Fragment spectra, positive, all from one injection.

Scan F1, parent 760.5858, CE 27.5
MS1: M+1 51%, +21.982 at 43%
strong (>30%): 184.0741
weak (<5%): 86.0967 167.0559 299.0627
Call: Level 3: PC 34:1 | C42H82NO8P | [M+H]+. tR 748 s.
Assigned peaks: 184.0741 = C5H15NO4P+; 86.0967 = C5H12N+

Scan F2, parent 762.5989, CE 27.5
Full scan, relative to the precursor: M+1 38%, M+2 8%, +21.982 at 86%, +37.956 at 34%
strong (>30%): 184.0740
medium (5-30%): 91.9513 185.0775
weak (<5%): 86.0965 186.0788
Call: [M+H]+ of PC 34:0, C42H84NO8P (rule-based lipid annotation). tR 748 s.
Assigned peaks: 184.0740 = C5H15NO4P+

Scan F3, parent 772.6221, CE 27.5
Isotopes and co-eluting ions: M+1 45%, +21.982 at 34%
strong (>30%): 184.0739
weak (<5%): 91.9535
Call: Level 3: PC O-36:2 | C44H86NO7P | [M+H]+. tR 753 s.
Assigned peaks: 184.0739 = C5H15NO4P+

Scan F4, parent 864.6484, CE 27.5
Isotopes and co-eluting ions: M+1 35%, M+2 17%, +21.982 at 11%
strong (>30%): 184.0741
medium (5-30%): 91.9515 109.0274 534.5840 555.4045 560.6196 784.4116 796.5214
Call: PC 42:5, C50H90NO8P, [M+H]+; phosphatidylcholine by its class-specific fragments. tR 754 s.
Assigned peaks: 184.0741 = C5H15NO4P+

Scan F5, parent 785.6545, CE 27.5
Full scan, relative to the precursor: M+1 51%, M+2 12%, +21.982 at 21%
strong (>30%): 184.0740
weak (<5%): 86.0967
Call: sphingomyelin; SM 40:2;O2; C45H89N2O6P; [M+H]+. tR 758 s.
Assigned peaks: 184.0740 = C5H15NO4P+

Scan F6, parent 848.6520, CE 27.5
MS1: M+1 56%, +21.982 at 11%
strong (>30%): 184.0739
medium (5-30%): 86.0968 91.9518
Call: Level 3: PC O-42:6 | C50H90NO7P | [M+H]+. Only the total of carbons and double bonds is known. tR 758 s.
Assigned peaks: 184.0739 = C5H15NO4P+; 86.0968 = C5H12N+

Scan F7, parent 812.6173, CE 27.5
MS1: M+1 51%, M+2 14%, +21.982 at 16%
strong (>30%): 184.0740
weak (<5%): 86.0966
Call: [M+H]+ of PC 38:3, C46H86NO8P. Estimated probability 0.97. tR 760 s.
Assigned peaks: 184.0740 = C5H15NO4P+

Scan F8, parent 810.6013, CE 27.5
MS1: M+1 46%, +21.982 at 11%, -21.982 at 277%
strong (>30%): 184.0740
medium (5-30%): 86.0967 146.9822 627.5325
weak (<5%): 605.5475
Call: The ion is C44H86NNaO8P+. Class: Glycerophospholipids. Estimated probability 0.95. tR 760 s.
Assigned peaks: 146.9822 = C2H5NaO4P+; 86.0967 = C5H12N+

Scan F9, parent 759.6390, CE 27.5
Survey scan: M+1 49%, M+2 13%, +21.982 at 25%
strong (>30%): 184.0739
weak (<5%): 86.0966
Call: Fragments are those of a sphingomyelin. Mass fits SM 38:1;O2, C43H87N2O6P, as [M+H]+. tR 765 s.
Assigned peaks: 184.0739 = C5H15NO4P+

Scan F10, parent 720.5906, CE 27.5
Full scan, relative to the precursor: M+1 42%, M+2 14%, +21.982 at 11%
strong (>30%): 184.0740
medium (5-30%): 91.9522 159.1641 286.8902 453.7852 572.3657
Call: ether phosphatidylcholine; PC O-32:0; C40H82NO7P; [M+H]+. tR 767 s.
Assigned peaks: 184.0740 = C5H15NO4P+

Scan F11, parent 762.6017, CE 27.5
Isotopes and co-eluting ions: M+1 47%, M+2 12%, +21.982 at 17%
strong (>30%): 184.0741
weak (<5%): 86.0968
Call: [M+H]+ of PC 34:0, C42H84NO8P. Estimated probability 0.93. tR 771 s.
Assigned peaks: 184.0741 = C5H15NO4P+

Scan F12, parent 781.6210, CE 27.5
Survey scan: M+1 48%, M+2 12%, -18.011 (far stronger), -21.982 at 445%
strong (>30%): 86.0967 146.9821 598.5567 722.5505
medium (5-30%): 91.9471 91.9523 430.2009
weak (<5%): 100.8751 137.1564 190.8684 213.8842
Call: Likely formula C43H87N2O6P ([M+Na]+, ion C43H87N2NaO6P+). Class: Sphingolipids. Estimated probability 0.95. tR 771 s.
Assigned peaks: 722.5505 = C40H78NNaO6P+ (loss of C3H9N); 146.9821 = C2H5NaO4P+; 86.0967 = C5H12N+

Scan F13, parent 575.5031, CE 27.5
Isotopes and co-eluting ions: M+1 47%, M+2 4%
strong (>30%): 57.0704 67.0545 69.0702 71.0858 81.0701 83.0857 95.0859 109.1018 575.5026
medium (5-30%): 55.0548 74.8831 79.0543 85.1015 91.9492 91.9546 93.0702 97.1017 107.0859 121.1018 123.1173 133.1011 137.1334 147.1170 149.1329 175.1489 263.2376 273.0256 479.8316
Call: Likely formula C37H68O5 ([M+H-H2O]+, ion C37H67O4+). Class: Glycerolipids. Estimated probability 0.93. tR 771 s.
Assigned peaks: 575.5026 = C37H67O4+ precursor; 263.2376 = C18H31O+; 175.1489 = C13H19+; 149.1329 = C11H17+; 147.1170 = C11H15+; 137.1334 = C10H17+; 133.1011 = C10H13+; 123.1173 = C9H15+; 121.1018 = C9H13+; 109.1018 = C8H13+; 107.0859 = C8H11+; 97.1017 = C7H13+; 95.0859 = C7H11+; 93.0702 = C7H9+; 85.1015 = C6H13+; 83.0857 = C6H11+; 81.0701 = C6H9+; 79.0543 = C6H7+; 71.0858 = C5H11+; 69.0702 = C5H9+; 67.0545 = C5H7+; 57.0704 = C4H9+; 55.0548 = C4H7+

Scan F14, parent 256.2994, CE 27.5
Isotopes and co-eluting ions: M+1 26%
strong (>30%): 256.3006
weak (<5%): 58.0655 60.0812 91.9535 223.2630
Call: The ion is C17H38N+. Class: Organonitrogen compounds. Estimated probability 0.97. tR 772 s.
Assigned peaks: 256.3006 = C17H38N+ precursor; 60.0812 = C3H10N+; 58.0655 = C3H8N+

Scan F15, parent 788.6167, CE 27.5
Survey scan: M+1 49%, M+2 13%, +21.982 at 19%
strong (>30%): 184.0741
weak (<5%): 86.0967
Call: Likely formula C44H86NO8P ([M+H]+, ion C44H87NO8P+). Class: Glycerophospholipids. Estimated probability 0.99. tR 774 s.
Assigned peaks: 184.0741 = C5H15NO4P+

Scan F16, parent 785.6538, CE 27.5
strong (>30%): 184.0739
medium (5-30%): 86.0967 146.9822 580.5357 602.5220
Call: [M+H]+ of SM 40:2;O2, C45H89N2O6P. Estimated probability 0.92. tR 780 s.
Assigned peaks: 184.0739 = C5H15NO4P+; 86.0967 = C5H12N+

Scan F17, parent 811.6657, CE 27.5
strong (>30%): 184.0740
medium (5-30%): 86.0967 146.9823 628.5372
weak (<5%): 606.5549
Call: [M+H]+ of SM 42:3;O2, C47H91N2O6P. Estimated probability 0.99. tR 780 s.
Assigned peaks: 184.0740 = C5H15NO4P+; 86.0967 = C5H12N+

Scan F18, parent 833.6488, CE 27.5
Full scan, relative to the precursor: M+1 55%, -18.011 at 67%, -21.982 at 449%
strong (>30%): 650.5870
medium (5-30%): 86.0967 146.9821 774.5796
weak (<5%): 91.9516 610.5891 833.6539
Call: Likely formula C47H91N2O6P ([M+Na]+, ion C47H91N2NaO6P+). Class: Sphingolipids. Estimated probability 0.99. tR 780 s.
Assigned peaks: 833.6539 = C47H91N2NaO6P+ precursor; 774.5796 = C44H82NNaO6P+ (loss of C3H9N); 146.9821 = C2H5NaO4P+; 86.0967 = C5H12N+

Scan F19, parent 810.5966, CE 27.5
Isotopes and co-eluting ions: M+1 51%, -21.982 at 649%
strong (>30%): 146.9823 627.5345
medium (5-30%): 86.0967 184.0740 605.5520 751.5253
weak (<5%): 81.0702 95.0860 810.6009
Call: [M+Na]+ of PC 36:1, C44H86NO8P. This ion alone may not settle the call. Estimated probability 0.92. tR 783 s.
Assigned peaks: 810.6009 = C44H86NNaO8P+ precursor; 751.5253 = C41H77NaO8P+ (loss of C3H9N); 146.9823 = C2H5NaO4P+; 86.0967 = C5H12N+

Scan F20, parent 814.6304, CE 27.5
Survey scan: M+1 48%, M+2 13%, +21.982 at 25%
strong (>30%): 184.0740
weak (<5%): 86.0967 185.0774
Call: Fragments are those of a phosphatidylcholine. Mass fits PC 38:2, C46H88NO8P, as [M+H]+. tR 783 s.
Assigned peaks: 184.0740 = C5H15NO4P+; 86.0967 = C5H12N+

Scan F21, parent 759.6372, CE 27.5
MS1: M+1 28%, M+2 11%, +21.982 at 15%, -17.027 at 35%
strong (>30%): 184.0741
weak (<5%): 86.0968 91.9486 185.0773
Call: Fragments are those of a sphingomyelin. Mass fits SM 38:1;O2, C43H87N2O6P, as [M+H]+. Sum composition; the individual chains are not resolved. tR 788 s.
Assigned peaks: 184.0741 = C5H15NO4P+

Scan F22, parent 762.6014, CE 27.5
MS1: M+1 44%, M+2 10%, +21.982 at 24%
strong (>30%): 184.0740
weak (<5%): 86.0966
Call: [M+H]+ of PC 34:0, C42H84NO8P. Estimated probability 0.93. tR 792 s.
Assigned peaks: 184.0740 = C5H15NO4P+

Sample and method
MS platform: Thermo Q Exactive Orbitrap
Run type: pooled QC
This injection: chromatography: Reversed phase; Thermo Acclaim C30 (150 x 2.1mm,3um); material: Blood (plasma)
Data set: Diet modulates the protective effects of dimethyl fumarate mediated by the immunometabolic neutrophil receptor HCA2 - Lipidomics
